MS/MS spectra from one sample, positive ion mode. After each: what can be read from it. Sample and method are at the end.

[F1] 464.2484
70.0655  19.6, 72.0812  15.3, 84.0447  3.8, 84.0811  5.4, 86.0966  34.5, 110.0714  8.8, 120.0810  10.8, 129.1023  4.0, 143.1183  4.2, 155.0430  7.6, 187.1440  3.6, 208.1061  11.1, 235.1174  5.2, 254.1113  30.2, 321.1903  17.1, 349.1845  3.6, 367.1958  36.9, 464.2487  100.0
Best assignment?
Likely formula C20H35N5O6 ([M+Na]+, ion C20H35N5NaO6+). (p = 0.96). RT = 158 s.
Peaks:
  70.0655: C4H8N+
  72.0812: C4H10N+
  84.0447: C4H6NO+
  84.0811: C5H10N+
  86.0966: C5H12N+
  110.0714: C5H8N3+
  120.0810: C8H10N+
  143.1183: C7H15N2O+
  155.0430: C4H8N2NaO3+
  187.1440: C9H19N2O2+
  208.1061: C8H15N3NaO2+
  254.1113: C9H17N3NaO4+
  321.1903: C14H26N4NaO3+
  349.1845: C15H26N4NaO4+
  367.1958: C15H28N4NaO5+
  464.2487: C20H35N5NaO6+ (precursor)

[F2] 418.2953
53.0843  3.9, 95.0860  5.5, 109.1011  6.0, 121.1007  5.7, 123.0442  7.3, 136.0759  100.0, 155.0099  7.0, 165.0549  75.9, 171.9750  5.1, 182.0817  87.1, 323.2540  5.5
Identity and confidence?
Likely formula C25H39NO4 ([M+H]+, ion C25H40NO4+). Likely class: Carboxylic acids and derivatives. (p = 0.95). RT = 408 s.
Peaks:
  95.0860: C7H11+
  109.1011: C8H13+
  121.1007: C9H13+
  123.0442: C7H7O2+
  136.0759: C8H10NO+
  165.0549: C9H9O3+
  182.0817: C9H12NO3+

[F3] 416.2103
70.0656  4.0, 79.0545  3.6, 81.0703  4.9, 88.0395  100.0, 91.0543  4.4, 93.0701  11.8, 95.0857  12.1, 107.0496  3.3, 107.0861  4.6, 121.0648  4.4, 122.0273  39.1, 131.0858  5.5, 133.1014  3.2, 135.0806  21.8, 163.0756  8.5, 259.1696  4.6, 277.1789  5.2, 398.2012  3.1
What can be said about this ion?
Best ion formula, uncertain: C20H34NO6S+. (p = 0.83). RT = 248 s.
Peaks:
  81.0703: C6H9+
  88.0395: C3H6NO2+
  91.0543: C7H7+
  93.0701: C7H9+
  95.0857: C7H11+
  107.0861: C8H11+
  121.0648: C8H9O+
  122.0273: C3H8NO2S+
  131.0858: C10H11+
  135.0806: C9H11O+
  163.0756: C10H11O2+
  259.1696: C17H23O2+

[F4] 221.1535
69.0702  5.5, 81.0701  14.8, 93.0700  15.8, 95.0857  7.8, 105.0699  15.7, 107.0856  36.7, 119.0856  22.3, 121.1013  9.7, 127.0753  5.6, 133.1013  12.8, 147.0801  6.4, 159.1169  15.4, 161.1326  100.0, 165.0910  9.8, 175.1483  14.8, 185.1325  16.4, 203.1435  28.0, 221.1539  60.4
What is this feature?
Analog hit: Walleminone | C=C1CC(O)C(O)C(C)C(=O)CC2C1CC2(C)C | [M+H-H2O]+ | delta -14.0157 | -CH2. Ion formula C14H21O2+. The formula is firmer than the structure. RT = 338 s.
Peaks:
  69.0702: C5H9+
  81.0701: C6H9+
  93.0700: C7H9+
  95.0857: C7H11+
  105.0699: C8H9+
  107.0856: C8H11+
  119.0856: C9H11+
  121.1013: C9H13+
  127.0753: C7H11O2+
  133.1013: C10H13+
  147.0801: C10H11O+
  159.1169: C12H15+
  161.1326: C12H17+
  165.0910: C10H13O2+
  175.1483: C13H19+
  185.1325: C14H17+
  203.1435: C14H19O+
  221.1539: C14H21O2+ (precursor)

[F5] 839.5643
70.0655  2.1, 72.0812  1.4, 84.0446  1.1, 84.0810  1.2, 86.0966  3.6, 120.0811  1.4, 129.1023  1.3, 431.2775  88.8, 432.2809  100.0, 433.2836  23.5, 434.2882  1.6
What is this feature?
Composition C48H80NaO10+; not identified further. (p = 0.99). RT = 297 s.
Peaks:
  431.2775: C24H40NaO5+
  432.2809: C33H36+•

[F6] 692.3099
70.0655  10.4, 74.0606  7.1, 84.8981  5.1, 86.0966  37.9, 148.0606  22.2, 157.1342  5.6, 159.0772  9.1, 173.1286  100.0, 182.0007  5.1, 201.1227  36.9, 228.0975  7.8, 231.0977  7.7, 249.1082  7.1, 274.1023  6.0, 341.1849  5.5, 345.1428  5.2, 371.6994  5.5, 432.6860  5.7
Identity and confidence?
Likely formula C27H45N7O14 ([M+H]+, ion C27H46N7O14+). Likely class: Polypeptides. (p = 0.93). RT = 46 s.
Peaks:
  70.0655: C4H8N+
  74.0606: C3H8NO+
  86.0966: C5H12N+
  148.0606: C5H10NO4+
  157.1342: C8H17N2O+
  159.0772: C6H11N2O3+
  173.1286: C8H17N2O2+
  201.1227: C9H17N2O3+
  228.0975: C9H14N3O4+
  231.0977: C9H15N2O5+
  249.1082: C9H17N2O6+

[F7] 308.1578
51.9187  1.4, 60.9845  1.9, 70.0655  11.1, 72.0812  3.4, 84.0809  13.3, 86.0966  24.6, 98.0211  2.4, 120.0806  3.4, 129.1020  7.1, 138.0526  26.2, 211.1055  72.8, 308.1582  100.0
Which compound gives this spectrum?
Likely formula C13H23N3O4 ([M+Na]+, ion C13H23N3NaO4+). (p = 0.95). RT = 101 s.
Peaks:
  70.0655: C4H8N+
  72.0812: C4H10N+
  84.0809: C5H10N+
  86.0966: C5H12N+
  120.0806: C8H10N+
  138.0526: C5H9NNaO2+
  211.1055: C8H16N2NaO3+
  308.1582: C13H23N3NaO4+ (precursor)

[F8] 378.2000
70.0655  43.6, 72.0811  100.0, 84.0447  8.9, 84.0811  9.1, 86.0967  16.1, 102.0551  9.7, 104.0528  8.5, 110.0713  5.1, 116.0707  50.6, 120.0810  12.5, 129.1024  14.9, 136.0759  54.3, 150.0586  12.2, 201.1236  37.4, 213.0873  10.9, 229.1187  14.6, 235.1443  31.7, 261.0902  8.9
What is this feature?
Composition C17H29N3NaO5+; not identified further. Another ion of the same compound would help confirm this. (p = 0.91). RT = 68 s.
Peaks:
  70.0655: C4H8N+
  72.0811: C4H10N+
  84.0447: C4H6NO+
  84.0811: C5H10N+
  86.0967: C5H12N+
  102.0551: C4H8NO2+
  110.0713: C5H8N3+
  116.0707: C5H10NO2+
  120.0810: C8H10N+
  136.0759: C8H10NO+
  201.1236: C9H17N2O3+
  213.0873: C9H13N2O4+
  229.1187: C10H17N2O4+
  235.1443: C13H19N2O2+

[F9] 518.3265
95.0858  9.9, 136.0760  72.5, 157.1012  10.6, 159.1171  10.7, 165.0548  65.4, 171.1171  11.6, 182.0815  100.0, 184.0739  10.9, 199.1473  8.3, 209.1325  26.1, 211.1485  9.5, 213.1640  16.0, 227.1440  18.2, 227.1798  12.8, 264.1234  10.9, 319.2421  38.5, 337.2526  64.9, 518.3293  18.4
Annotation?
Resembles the [M+H-2H2O]+ spectrum of Tyr-CDCA (CC(CCC(=O)NC(Cc1ccc(O)cc1)C(=O)O)C1CCC2C3C(O)CC4CC(O)CCC4(C)C3CCC12C, m/z 520.3421); the precursor differs by -H2. Ion formula C33H44NO4+. The scaffold is a hypothesis. RT = 281 s.
Peaks:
  95.0858: C7H11+
  136.0760: C8H10NO+
  157.1012: C12H13+
  159.1171: C12H15+
  165.0548: C9H9O3+
  171.1171: C13H15+
  182.0815: C9H12NO3+
  209.1325: C16H17+
  211.1485: C16H19+
  213.1640: C16H21+
  227.1440: C16H19O+
  227.1798: C17H23+
  264.1234: C14H18NO4+
  319.2421: C24H31+
  337.2526: C24H33O+
  518.3293: C33H44NO4+ (precursor)

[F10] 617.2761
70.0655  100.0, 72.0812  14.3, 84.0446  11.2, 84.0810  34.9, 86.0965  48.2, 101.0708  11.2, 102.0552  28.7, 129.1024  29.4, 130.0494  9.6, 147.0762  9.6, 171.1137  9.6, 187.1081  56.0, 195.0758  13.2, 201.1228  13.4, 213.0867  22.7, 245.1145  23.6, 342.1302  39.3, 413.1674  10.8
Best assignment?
Likely formula C25H40N6O12 ([M+H]+, ion C25H41N6O12+). Likely class: Polypeptides. (p = 0.91). RT = 46 s.
Peaks:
  70.0655: C4H8N+
  72.0812: C4H10N+
  84.0446: C4H6NO+
  84.0810: C5H10N+
  86.0965: C5H12N+
  101.0708: C4H9N2O+
  102.0552: C4H8NO2+
  130.0494: C5H8NO3+
  147.0762: C5H11N2O3+
  171.1137: C8H15N2O2+
  187.1081: C8H15N2O3+
  195.0758: C9H11N2O3+
  201.1228: C9H17N2O3+
  213.0867: C9H13N2O4+
  245.1145: C11H13N6O+
  342.1302: C14H20N3O7+
  413.1674: C17H25N4O8+
Candidates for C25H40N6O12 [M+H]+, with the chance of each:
  0.12 CC(=O)NC(CO)C(=O)NC(CCC(=O)O)C(=O)NC(C(=O)NC(C)C(=O)N1CCCC1C(=O)NC(C)C(=O)O)C(C)O (in silico)
  0.88 none of these

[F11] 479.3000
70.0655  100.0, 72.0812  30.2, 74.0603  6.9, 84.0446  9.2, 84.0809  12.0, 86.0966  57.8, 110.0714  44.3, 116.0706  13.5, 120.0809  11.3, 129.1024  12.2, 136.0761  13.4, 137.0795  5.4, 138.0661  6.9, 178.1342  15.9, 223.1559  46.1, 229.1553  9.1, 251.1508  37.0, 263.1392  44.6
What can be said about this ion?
Likely formula C23H38N6O5 ([M+H]+, ion C23H39N6O5+). Likely class: Polypeptides. (p = 0.97). RT = 146 s.
Peaks:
  70.0655: C4H8N+
  72.0812: C4H10N+
  74.0603: C3H8NO+
  84.0446: C4H6NO+
  84.0809: C5H10N+
  86.0966: C5H12N+
  110.0714: C5H8N3+
  116.0706: C5H10NO2+
  120.0809: C8H10N+
  136.0761: C8H10NO+
  138.0661: C6H8N3O+
  178.1342: C10H16N3+
  223.1559: C11H19N4O+
  229.1553: C11H21N2O3+
  251.1508: C12H19N4O2+
  263.1392: C14H19N2O3+

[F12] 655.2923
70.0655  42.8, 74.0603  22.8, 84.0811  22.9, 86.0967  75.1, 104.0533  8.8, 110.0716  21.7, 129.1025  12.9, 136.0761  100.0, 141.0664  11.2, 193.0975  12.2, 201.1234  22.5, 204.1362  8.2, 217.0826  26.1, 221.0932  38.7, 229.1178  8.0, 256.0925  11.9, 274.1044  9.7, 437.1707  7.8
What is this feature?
Likely formula C28H42N6O12 ([M+H]+, ion C28H43N6O12+). Likely class: Polypeptides. (p = 0.90). RT = 121 s.
Peaks:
  70.0655: C4H8N+
  74.0603: C3H8NO+
  84.0811: C5H10N+
  86.0967: C5H12N+
  110.0716: C5H8N3+
  136.0761: C8H10NO+
  141.0664: C6H9N2O2+
  193.0975: C10H13N2O2+
  201.1234: C9H17N2O3+
  221.0932: C11H13N2O3+
  229.1178: C10H17N2O4+
  256.0925: C10H14N3O5+
  274.1044: C10H16N3O6+

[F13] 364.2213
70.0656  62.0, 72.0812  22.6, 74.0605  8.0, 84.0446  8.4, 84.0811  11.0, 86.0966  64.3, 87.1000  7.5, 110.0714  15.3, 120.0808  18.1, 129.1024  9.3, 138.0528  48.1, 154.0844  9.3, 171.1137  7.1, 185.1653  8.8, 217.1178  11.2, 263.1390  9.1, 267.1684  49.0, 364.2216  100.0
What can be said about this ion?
Likely formula C17H31N3O4 ([M+Na]+, ion C17H31N3NaO4+). (p = 0.93). RT = 136 s.
Peaks:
  70.0656: C4H8N+
  72.0812: C4H10N+
  74.0605: C3H8NO+
  84.0446: C4H6NO+
  84.0811: C5H10N+
  86.0966: C5H12N+
  110.0714: C5H8N3+
  120.0808: C8H10N+
  138.0528: C5H9NNaO2+
  154.0844: C6H13NNaO2+
  185.1653: C10H21N2O+
  217.1178: C9H17N2O4+
  263.1390: C14H19N2O3+
  267.1684: C12H24N2NaO3+
  364.2216: C17H31N3NaO4+ (precursor)
Candidates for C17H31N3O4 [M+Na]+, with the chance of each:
  0.06 Ile-Leu-Pro, CCC(C)C(N)C(=O)NC(CC(C)C)C(=O)N1CCCC1C(=O)O
  0.05 Ile-Ile-Pro, CCC(C)C(N)C(=O)NC(C(=O)N1CCCC1C(=O)O)C(C)CC
  0.89 none of these

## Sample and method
Species: Mus musculus
Mass spectrometer: Q Exactive
Method: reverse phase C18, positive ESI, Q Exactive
Material: jejunum
Extract: methanol-water (1:1)
Title: ABX 3D Mouse Plates 1-16
MassIVE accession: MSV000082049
